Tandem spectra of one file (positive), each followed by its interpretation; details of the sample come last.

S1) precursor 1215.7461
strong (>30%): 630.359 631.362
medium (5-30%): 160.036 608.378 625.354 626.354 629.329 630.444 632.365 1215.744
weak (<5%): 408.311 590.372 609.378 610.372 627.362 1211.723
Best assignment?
Not annotated. Retention time: 4.5 min.

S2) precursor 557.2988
strong (>30%): 239.236 [C16H31O+] 313.274 [C19H37O3+] 331.284 [C19H39O4+]
medium (5-30%): 95.087 209.010 [C6H9O6S+] 221.227 [C16H29+] 240.239 257.247 [C16H33O2+] 275.260 314.278 315.278 332.287 465.249 [C22H41O8S+ (loss of C3H8O3)] 539.289 [C25H47O10S+ (loss of H2O)]
weak (<5%): 109.099 265.034 540.293
Annotation?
C25H49O11S+; most likely C25H48O11S as [M+H]+. No structure assigned. Likely class: Glycerolipids. Estimated probability 0.99. Retention time: 4.6 min.

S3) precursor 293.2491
strong (>30%): 293.248 [C19H33O2+ precursor]
medium (5-30%): 107.085 [C8H11+ (loss of C11H22O2)] 109.102 [C8H13+ (loss of C11H20O2)] 121.101 [C9H13+ (loss of C10H20O2)] 123.118 [C9H15+ (loss of C10H18O2)] 127.111 [C8H15O+ (loss of C11H18O)] 133.101 [C10H13+ (loss of C9H20O2)] 137.097 [C9H13O+ (loss of C10H20O)] 147.116 [C11H15+ (loss of C8H18O2)] 149.133 [C11H17+ (loss of C8H16O2)] 151.112 [C10H15O+ (loss of C9H18O)] 219.211 [C16H27+ (loss of C3H6O2)] 247.241 [C18H31+ (loss of CH2O2)] 265.252 [C18H33O+ (loss of CO)] 275.236 [C19H31O+ (loss of H2O)] 276.241
weak (<5%): 95.086 [C7H11+ (loss of C12H22O2)] 105.068 111.081 [C7H11O+ (loss of C12H22O)] 119.084 135.115 137.133 [C10H17+ (loss of C9H16O2)] 149.097 [C10H13O+ (loss of C9H20O)] 177.127 [C12H17O+ (loss of C7H16O)] 179.182 181.158 [C12H21O+ (loss of C7H12O)] 231.208 257.223
What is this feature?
The ion is C19H33O2+. Estimated probability 1.00. Retention time: 4.8 min.

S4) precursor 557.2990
strong (>30%): 239.237 [C16H31O+] 313.274 [C19H37O3+] 331.284 [C19H39O4+]
medium (5-30%): 109.100 [C8H13+] 127.036 209.012 [C6H9O6S+] 240.238 257.246 [C16H33O2+] 275.256 314.277 332.290 465.246
weak (<5%): 179.176 191.005 315.274
Identity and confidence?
C25H49O11S+; most likely C25H48O11S as [M+H]+. No structure assigned. Likely class: Glycerolipids. Estimated probability 0.99. Retention time: 5.0 min.

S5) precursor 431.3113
strong (>30%): 145.060 [C5H9N2O3+] 326.269 [C19H36NO3+ (loss of C3H7NO3)] 327.271 413.300 [C22H41N2O5+ (loss of H2O)]
medium (5-30%): 106.049 111.117 [C8H15+] 116.036 146.065 147.062 163.071 [C5H11N2O4+] 233.220 251.235 280.263 [C18H34NO+ (loss of C4H9NO5)] 298.275 [C18H36NO2+ (loss of C4H7NO4)] 308.261 395.292 [C22H39N2O4+ (loss of 2 H2O)] 414.304
weak (<5%): 121.101 [C9H13+] 135.119 143.048 167.138 187.073 252.236 328.275 351.244 415.299 431.309 [C22H43N2O6+ precursor]
What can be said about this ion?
C22H43N2O6+; most likely C22H42N2O6 as [M+H]+. No structure assigned. Likely class: Carboxylic acids and derivatives. Estimated probability 0.99. Retention time: 5.3 min.
Ranked candidates for C22H42N2O6 [M+H]+: N-3-hydroxy-13-methyl-hexadecanoyl glycyl-serine, CC(C)CCCCCCCCCCCC(O)CC(=O)NCC(=O)NC(CO)C(=O)O: 46% | CCCCCCCCCCCCCCC(O)CC(=O)NCC(=O)NC(CO)C(=O)O (in silico): 4% | none of these: 50%

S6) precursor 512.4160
strong (>30%): 327.202 [C14H31O8+ (loss of C12H27N)]
medium (5-30%): 133.086 [C6H13O3+] 177.112 [C8H17O4+] 239.148 [C10H23O6+] 283.177 [C12H27O7+] 328.204 495.390 [C26H55O8+ (loss of NH3)] 512.414 [C26H58NO8+ precursor]
weak (<5%): 178.114 221.140 265.164 [C12H25O6+] 329.211 495.455 496.389
Identity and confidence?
C26H58NO8+; most likely C26H54O8 as [M+NH4]+. No structure assigned. Likely class: Organooxygen compounds. Estimated probability 0.95. Retention time: 6.4 min.
Ranked candidates for C26H54O8 [M+NH4]+: Dodecylheptaglycol, CCCCCCCCCCCCOCCOCCOCCOCCOCCOCCOCCO: 18% | CCCCCCCCCCC(C)OCCOCCOCCOCCOCCOCCOCCO (in silico): 7% | CCCCCCCC(CCCC)OCCOCCOCCOCCOCCOCCOCCO: 6% | none of these: 69%

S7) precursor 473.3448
strong (>30%): 473.345 [C24H50NaO7+ precursor]
weak (<5%): 283.171 305.159 [C12H26NaO7+ (loss of C12H24)]
What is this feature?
C24H50NaO7+; most likely C24H50O7 as [M+Na]+. No structure assigned. Likely class: Organooxygen compounds. Another ion of the same compound would help confirm this. Estimated probability 0.91. Retention time: 6.4 min.

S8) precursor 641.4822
strong (>30%): 133.086 [C6H13O3+] 459.279 [C20H43O11+ (loss of C13H26)]
medium (5-30%): 177.112 [C8H17O4+] 371.228 [C16H35O9+] 415.249 460.282 461.282
weak (<5%): 134.089 180.100 221.137 [C10H21O5+] 239.149 265.168 266.162 309.191 [C14H29O7+] 353.215 [C16H33O8+] 354.222 358.240 626.474
Identity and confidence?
C33H69O11+; most likely C33H68O11 as [M+H]+. No structure assigned. Likely class: Organooxygen compounds. Estimated probability 0.93. Retention time: 7.0 min.
Ranked candidates for C33H68O11 [M+H]+: CCCCCCCCCCCC(C)OCCOCCOCCOCCOCCOCCOCCOCCOCCOCCO: 24% | C13-Alcohol-10-ethoxylate, CCCCCCCCCCCCCOCCOCCOCCOCCOCCOCCOCCOCCOCCOCCO: 4% | none of these: 72%

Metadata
Species: Cyanobacteria
MS platform: maXis
Title: Cyanobacteria Plate 32 33 34
